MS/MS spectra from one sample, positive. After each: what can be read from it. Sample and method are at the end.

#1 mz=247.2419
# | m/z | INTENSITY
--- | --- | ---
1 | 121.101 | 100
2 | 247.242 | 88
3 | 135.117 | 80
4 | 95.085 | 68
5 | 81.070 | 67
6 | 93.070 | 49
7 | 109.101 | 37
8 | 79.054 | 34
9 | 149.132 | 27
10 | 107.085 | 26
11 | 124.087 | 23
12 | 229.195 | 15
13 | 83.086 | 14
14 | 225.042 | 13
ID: Main product ions: 95.085 C7H11+, 81.070 C6H9+. The ion is C18H31+. It comes off at 8.0 min.

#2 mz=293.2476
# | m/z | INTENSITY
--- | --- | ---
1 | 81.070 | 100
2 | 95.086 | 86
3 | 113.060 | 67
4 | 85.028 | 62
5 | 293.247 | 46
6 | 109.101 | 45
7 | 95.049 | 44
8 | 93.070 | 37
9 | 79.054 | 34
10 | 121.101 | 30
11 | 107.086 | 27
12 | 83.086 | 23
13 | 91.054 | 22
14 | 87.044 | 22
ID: Peaks explained: 113.060 C6H9O2+, 95.086 C7H11+, 81.070 C6H9+. The ion is C19H33O2+. It comes off at 7.8 min.
Candidates for C19H32O2 [M+H]+, with the chance of each: 1-hydroxynonadeca-2,5,10-trien-4-one, CCCCCCCCC=CCCCC=CC(=O)C=CCO, p=0.08 | not listed, p=0.92

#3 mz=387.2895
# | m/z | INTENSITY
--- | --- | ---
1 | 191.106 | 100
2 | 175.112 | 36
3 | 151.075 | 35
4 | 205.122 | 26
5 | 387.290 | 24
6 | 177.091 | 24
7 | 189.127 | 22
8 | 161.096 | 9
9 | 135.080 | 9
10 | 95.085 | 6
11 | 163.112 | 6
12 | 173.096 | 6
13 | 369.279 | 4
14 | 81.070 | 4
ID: Main product ions: 191.106 C12H15O2+, 175.112 C12H15O+. Best ion formula, uncertain: C25H39O3+. It comes off at 7.7 min.

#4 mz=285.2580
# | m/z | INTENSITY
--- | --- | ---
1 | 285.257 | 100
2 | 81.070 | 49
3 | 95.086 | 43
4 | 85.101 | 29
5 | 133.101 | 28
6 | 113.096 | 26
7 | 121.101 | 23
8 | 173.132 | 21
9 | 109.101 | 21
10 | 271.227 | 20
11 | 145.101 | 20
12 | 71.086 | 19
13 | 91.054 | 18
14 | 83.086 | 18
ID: Main product ions: 173.132 C13H17+, 95.086 C7H11+, 85.101 C6H13+, 81.070 C6H9+. The ion is C21H33+. It comes off at 7.8 min.

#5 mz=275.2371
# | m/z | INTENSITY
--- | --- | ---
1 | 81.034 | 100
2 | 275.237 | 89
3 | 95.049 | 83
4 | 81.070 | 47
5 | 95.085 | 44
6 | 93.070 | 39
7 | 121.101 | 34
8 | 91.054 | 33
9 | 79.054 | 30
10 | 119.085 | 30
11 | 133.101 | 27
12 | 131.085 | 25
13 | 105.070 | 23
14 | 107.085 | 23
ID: Fragment formulas: 95.049 C6H7O+, 81.034 C5H5O+. The ion is C19H31O+. It comes off at 7.9 min.

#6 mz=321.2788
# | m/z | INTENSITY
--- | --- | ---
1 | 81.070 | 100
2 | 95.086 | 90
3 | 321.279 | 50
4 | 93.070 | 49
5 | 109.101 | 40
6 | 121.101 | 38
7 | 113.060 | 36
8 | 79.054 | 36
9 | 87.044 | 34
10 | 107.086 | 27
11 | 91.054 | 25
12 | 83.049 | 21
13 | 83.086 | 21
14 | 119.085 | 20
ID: Assigned ions: 109.101 C8H13+, 95.086 C7H11+, 93.070 C7H9+, 81.070 C6H9+. The ion is C21H37O2+. It comes off at 7.8 min.

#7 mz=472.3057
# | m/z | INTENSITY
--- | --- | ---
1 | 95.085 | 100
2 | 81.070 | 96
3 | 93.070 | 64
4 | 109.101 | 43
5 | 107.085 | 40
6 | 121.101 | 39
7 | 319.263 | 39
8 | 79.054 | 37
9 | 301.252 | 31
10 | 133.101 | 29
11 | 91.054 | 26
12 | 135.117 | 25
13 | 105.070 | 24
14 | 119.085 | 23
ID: Main product ions: 95.085 C7H11+, 81.070 C6H9+. The ion is C28H42NO5+. It comes off at 8.0 min.

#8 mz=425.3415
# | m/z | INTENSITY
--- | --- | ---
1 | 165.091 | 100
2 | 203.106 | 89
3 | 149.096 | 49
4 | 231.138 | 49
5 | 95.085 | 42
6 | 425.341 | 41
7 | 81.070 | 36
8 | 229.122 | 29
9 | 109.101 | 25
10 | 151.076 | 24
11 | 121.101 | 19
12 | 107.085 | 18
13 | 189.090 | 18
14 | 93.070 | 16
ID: Fragment formulas: 231.138 C15H19O2+, 203.106 C13H15O2+, 165.091 C10H13O2+, 149.096 C10H13O+, 95.085 C7H11+, 81.070 C6H9+. The ion is C29H45O2+. It comes off at 8.0 min.
Candidates, with the chance of each: CC(C)=CCCC(C)CCCC(C)=CCCC1(C)C=Cc2c(C)c(O)c(C)c(C)c2O1 as [M+H]+ (in silico), p=0.12 | CC(=CCCC(C)(O)C=Cc1c(C)c(O)c(C)c(C)c1O)CCC=C(C)CCCC(C)C as [M+H-H2O]+, p=0.04 | not listed, p=0.84

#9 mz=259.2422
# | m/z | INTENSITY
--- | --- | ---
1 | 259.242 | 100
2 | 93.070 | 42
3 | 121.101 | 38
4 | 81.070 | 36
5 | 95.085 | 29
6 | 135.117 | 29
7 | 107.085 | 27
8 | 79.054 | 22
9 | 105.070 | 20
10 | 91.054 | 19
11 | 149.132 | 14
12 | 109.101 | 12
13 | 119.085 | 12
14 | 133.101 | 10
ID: Fragments: 93.070 C7H9+, 81.070 C6H9+. The ion is C19H31+. It comes off at 7.7 min.

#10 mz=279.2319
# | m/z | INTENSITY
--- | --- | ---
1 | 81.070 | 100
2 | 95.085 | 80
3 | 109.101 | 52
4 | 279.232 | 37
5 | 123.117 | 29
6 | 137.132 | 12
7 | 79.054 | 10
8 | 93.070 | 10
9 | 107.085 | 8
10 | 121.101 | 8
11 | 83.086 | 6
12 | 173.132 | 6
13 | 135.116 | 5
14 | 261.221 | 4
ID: Assigned ions: 109.101 C8H13+, 95.085 C7H11+, 81.070 C6H9+. FA 18:3, C18H30O2, [M+H]+ (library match). It comes off at 7.9 min.

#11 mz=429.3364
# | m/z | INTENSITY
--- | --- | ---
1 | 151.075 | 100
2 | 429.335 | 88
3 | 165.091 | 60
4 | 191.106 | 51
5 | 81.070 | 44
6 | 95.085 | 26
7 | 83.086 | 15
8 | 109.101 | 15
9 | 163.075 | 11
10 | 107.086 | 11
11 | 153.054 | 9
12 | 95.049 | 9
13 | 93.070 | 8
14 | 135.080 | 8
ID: Fragment formulas: 191.106 C12H15O2+, 165.091 C10H13O2+, 151.075 C9H11O2+. The ion is C28H45O3+. Class: Prenol lipids. It comes off at 7.5 min.

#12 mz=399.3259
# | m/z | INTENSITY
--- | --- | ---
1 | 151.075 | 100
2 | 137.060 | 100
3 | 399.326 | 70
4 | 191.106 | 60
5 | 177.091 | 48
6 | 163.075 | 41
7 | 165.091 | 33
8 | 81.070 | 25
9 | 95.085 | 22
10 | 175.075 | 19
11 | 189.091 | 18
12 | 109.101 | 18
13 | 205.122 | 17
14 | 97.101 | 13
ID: Assigned ions: 191.106 C12H15O2+, 151.075 C9H11O2+, 137.060 C8H9O2+. The ion is C27H43O2+. It comes off at 7.7 min.

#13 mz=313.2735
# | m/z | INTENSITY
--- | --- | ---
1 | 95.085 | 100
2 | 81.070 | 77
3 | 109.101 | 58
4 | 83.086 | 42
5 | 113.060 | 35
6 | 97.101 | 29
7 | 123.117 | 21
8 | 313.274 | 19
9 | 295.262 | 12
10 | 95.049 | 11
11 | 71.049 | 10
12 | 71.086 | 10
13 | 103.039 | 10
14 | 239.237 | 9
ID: Peaks explained: 109.101 C8H13+, 95.085 C7H11+, 81.070 C6H9+. The ion is C19H37O3+. It comes off at 7.6 min.

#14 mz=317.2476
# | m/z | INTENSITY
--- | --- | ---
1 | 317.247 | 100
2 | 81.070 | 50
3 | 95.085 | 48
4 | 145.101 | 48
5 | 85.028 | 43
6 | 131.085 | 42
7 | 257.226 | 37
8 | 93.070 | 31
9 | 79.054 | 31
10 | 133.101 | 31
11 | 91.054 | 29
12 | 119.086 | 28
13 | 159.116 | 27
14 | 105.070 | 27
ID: Main product ions: 145.101 C11H13+, 95.085 C7H11+, 85.028 C4H5O2+, 81.070 C6H9+. The ion is C21H33O2+. It comes off at 7.9 min.

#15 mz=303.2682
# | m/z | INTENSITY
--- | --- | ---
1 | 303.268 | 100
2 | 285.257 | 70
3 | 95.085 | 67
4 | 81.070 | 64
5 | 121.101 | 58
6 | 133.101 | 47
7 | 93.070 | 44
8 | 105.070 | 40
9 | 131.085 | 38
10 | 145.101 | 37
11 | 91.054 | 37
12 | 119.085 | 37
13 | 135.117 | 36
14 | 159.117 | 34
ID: Assigned ions: 285.257 C21H33+, 95.085 C7H11+, 93.070 C7H9+, 81.070 C6H9+. The ion is C21H35O+. It comes off at 8.0 min.

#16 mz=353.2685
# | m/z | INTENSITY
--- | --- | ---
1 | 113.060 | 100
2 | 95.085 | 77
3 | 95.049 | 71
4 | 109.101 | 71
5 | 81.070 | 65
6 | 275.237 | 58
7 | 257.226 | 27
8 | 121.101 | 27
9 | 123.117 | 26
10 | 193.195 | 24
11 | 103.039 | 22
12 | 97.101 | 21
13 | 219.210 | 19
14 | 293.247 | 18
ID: Fragments: 275.237 C19H31O+, 113.060 C6H9O2+, 109.101 C8H13+, 95.085 C7H11+, 95.049 C6H7O+, 81.070 C6H9+. The ion is C21H37O4+. May be an in-source fragment. It comes off at 8.0 min.

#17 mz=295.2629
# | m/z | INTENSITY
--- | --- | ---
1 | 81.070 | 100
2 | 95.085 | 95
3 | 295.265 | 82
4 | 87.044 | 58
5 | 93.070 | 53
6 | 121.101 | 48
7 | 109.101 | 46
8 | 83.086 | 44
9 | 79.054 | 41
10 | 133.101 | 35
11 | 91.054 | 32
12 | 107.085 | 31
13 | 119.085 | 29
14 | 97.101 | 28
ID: Fragment formulas: 95.085 C7H11+, 81.070 C6H9+. The ion is C19H35O2+. It comes off at 7.5 min.

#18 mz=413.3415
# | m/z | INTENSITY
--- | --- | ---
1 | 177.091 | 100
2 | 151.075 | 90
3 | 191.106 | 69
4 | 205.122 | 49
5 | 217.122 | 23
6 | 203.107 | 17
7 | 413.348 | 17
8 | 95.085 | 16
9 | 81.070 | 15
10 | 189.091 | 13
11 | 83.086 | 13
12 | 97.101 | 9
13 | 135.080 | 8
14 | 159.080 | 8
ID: Fragment formulas: 191.106 C12H15O2+, 177.091 C11H13O2+, 151.075 C9H11O2+. The ion is C28H45O2+. It comes off at 7.9 min.

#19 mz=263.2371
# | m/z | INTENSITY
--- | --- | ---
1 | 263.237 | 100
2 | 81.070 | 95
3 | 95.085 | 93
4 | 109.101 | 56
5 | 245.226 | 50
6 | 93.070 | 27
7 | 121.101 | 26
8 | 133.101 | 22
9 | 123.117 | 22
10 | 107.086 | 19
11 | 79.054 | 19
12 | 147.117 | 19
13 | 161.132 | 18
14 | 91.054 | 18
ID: Fragment formulas: 245.226 C18H29+, 109.101 C8H13+, 107.086 C8H11+, 95.085 C7H11+, 93.070 C7H9+, 81.070 C6H9+. The ion is C18H31O+. Class: Fatty Acyls. It comes off at 7.8 min.

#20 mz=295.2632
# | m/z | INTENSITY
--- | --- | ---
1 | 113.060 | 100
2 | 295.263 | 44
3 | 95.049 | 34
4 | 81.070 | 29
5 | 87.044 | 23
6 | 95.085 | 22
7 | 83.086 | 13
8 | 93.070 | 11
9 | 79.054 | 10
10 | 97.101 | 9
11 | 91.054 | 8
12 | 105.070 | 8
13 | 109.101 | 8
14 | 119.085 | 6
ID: Assigned ions: 113.060 C6H9O2+, 95.085 C7H11+, 95.049 C6H7O+, 87.044 C4H7O2+, 83.086 C6H11+, 81.070 C6H9+. The ion is C19H35O2+. It comes off at 7.8 min.

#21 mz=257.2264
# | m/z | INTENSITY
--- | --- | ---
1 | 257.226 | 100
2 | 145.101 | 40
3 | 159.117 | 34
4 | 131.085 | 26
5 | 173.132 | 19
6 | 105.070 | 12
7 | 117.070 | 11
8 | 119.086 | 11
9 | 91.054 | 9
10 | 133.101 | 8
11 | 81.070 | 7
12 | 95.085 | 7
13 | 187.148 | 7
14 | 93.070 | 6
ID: Peaks explained: 173.132 C13H17+, 159.117 C12H15+, 145.101 C11H13+, 131.085 C10H11+, 117.070 C9H9+, 105.070 C8H9+. The ion is C19H29+. It comes off at 7.9 min.

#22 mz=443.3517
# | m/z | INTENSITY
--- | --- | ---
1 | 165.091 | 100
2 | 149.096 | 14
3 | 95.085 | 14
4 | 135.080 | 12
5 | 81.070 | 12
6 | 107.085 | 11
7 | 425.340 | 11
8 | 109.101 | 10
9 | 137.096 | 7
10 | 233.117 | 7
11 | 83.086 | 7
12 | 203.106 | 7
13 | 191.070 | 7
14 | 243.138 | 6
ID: Fragments: 165.091 C10H13O2+, 149.096 C10H13O+. The ion is C29H47O3+. It comes off at 8.1 min.

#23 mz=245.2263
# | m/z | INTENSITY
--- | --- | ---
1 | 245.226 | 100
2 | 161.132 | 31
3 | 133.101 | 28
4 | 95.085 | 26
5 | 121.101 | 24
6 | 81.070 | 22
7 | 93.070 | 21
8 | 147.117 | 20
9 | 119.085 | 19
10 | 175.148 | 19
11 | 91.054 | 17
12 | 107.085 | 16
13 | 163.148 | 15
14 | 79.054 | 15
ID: Peaks explained: 161.132 C12H17+, 95.085 C7H11+, 93.070 C7H9+, 81.070 C6H9+. The ion is C18H29+. It comes off at 7.6 min.

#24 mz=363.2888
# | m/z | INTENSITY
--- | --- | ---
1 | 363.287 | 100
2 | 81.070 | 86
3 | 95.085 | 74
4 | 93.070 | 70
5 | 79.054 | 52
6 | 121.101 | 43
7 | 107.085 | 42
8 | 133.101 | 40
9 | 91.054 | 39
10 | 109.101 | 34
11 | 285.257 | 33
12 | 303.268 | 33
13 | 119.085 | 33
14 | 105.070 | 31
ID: Assigned ions: 95.085 C7H11+, 93.070 C7H9+, 81.070 C6H9+, 79.054 C6H7+. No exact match. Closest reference: Oxandrolone, CC12COC(=O)CC1CCC1C2CCC2(C)C1CCC2(C)O ([M+H]+ 307.2268), shifted by +56.0626 (+C4H8). (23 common, 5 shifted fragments) So [M+H]+ of C23H38O3. Treat the relationship as a lead only. It comes off at 7.7 min.

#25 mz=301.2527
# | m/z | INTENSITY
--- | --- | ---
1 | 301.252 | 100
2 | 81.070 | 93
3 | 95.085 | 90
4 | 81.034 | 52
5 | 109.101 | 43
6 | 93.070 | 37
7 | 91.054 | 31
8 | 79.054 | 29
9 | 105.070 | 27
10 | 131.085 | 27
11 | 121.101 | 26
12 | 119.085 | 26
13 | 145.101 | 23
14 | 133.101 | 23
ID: Assigned ions: 109.101 C8H13+, 95.085 C7H11+, 81.070 C6H9+, 81.034 C5H5O+. The ion is C21H33O+. It comes off at 8.0 min.

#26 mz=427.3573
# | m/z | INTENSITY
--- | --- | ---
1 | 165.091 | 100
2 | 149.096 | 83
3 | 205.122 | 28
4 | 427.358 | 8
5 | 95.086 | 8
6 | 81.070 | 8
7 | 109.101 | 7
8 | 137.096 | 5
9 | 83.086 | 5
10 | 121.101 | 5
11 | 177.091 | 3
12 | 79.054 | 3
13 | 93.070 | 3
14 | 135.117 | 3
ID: Fragment formulas: 165.091 C10H13O2+, 149.096 C10H13O+. The ion is C29H47O2+. It comes off at 7.7 min.

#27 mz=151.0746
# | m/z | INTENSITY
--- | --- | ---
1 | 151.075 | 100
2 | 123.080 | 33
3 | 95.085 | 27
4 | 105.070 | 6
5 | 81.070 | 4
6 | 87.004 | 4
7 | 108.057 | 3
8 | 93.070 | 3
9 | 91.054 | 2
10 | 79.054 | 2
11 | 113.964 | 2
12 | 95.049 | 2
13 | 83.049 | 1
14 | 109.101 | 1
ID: Fragments: 123.080 C8H11O+, 105.070 C8H9+, 95.085 C7H11+, 93.070 C7H9+, 91.054 C7H7+, 81.070 C6H9+. The ion is C9H11O2+. It comes off at 7.5 min.

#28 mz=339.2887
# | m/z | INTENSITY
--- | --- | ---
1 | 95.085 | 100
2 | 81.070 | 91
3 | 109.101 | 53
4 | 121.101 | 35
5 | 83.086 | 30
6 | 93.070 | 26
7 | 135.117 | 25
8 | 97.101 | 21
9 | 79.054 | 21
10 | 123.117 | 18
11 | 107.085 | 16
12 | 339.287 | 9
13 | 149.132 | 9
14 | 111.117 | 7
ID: Fragments: 109.101 C8H13+, 97.101 C7H13+, 95.085 C7H11+, 93.070 C7H9+, 83.086 C6H11+, 81.070 C6H9+. Ion C21H39O3+, likely [M+H-H2O]+ of C21H40O4; structure open. It comes off at 8.0 min.

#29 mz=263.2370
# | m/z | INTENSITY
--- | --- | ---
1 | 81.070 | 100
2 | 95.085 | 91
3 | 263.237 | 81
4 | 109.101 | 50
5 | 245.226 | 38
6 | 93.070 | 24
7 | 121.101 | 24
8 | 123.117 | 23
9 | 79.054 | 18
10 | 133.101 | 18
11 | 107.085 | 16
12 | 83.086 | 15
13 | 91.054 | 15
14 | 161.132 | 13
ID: Peaks explained: 109.101 C8H13+, 95.085 C7H11+, 81.070 C6H9+. The ion is C18H31O+. It comes off at 7.6 min.

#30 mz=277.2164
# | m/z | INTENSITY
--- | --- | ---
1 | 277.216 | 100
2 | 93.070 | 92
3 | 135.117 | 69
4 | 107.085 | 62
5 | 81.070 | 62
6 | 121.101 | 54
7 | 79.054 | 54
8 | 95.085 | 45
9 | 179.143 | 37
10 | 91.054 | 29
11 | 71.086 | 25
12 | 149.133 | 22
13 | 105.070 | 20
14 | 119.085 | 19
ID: Peaks explained: 107.085 C8H11+, 93.070 C7H9+, 81.070 C6H9+, 79.054 C6H7+. The ion is C18H29O2+. May be an in-source fragment. It comes off at 7.9 min.

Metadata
The study covers: Homo sapiens, Solanum lycopersicum
MS platform: Q Exactive
Run details: method: C18-RTshift chromatography, positive mode, Q Exactive; extract: 70/30 methanol/water, SPE; group: mixture percent fecal 1_fecal 2_tomato_serum: 40_20_20_20; material: mixture of extracts
Data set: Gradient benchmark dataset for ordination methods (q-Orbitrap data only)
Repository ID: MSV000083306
